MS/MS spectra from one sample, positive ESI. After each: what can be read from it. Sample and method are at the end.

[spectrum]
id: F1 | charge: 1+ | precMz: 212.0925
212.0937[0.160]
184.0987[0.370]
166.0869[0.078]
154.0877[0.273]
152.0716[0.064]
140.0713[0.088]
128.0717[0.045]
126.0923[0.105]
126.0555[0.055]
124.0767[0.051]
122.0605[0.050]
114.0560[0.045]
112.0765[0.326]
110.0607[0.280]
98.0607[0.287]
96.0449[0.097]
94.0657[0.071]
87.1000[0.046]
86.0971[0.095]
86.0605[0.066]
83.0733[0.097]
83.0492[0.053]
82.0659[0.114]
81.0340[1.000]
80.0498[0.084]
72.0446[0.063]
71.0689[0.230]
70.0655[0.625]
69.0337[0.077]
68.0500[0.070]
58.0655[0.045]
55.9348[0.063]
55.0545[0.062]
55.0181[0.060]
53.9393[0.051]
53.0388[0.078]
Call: Composition C10H14NO4+; not identified further. Observed at 0.6 min.
Peak formulas, by exact mass: 212.0937: precursor; 166.0869: C9H12NO2+; 152.0716: C8H10NO2+; 140.0713: C7H10NO2+; 126.0923: C7H12NO+; 126.0555: C6H8NO2+; 124.0767: C7H10NO+; 122.0605: C7H8NO+; 114.0560: C5H8NO2+; 112.0765: C6H10NO+; 110.0607: C6H8NO+; 98.0607: C5H8NO+; 96.0449: C5H6NO+; 94.0657: C6H8N+; 86.0605: C4H8NO+; 83.0492: C5H7O+; 82.0659: C5H8N+; 81.0340: C5H5O+; 80.0498: C5H6N+; 72.0446: C3H6NO+; 70.0655: C4H8N+; 69.0337: C4H5O+; 68.0500: C4H6N+; 58.0655: C3H8N+; 55.0545: C4H7+; 55.0181: C3H3O+; 53.0388: C4H5+

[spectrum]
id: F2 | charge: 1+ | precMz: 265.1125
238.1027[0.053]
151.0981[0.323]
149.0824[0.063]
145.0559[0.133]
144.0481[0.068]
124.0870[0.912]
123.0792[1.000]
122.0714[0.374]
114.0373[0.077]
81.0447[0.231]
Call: Ion formula probably C12H17N4OS+. Observed at 0.6 min.
Peak formulas, by exact mass: 151.0981: C7H11N4+; 149.0824: C7H9N4+; 144.0481: C6H10NOS+; 124.0870: C6H10N3+; 123.0792: C6H9N3+•; 122.0714: C6H8N3+; 114.0373: C5H8NS+; 81.0447: C4H5N2+

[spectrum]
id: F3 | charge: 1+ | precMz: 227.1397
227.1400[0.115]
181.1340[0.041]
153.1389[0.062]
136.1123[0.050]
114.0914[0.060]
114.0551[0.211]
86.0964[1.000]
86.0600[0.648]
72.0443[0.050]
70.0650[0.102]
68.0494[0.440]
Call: C11H18N2O3, [M+H]+: cyclo(L-Leu-L-4-Hyp) or an isomer (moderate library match). CC(C)CC1NC(=O)C2CC(O)CN2C1=O. Observed at 0.7 min.
Peak formulas, by exact mass: 227.1400: precursor; 181.1340: C10H17N2O+; 153.1389: C9H17N2+; 136.1123: C9H14N+; 114.0914: C6H12NO+; 114.0551: C5H8NO2+; 86.0964: C5H12N+; 86.0600: C4H8NO+; 72.0443: C3H6NO+; 70.0650: C4H8N+; 68.0494: C4H6N+

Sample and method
Organism: Escherichia coli
Mass spectrometer: Orbitrap ID-X
Preparation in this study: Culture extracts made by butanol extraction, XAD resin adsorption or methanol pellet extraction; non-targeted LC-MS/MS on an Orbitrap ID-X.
Method: Orbitrap ID-X LC-MS/MS
Extract: XAD resin
Data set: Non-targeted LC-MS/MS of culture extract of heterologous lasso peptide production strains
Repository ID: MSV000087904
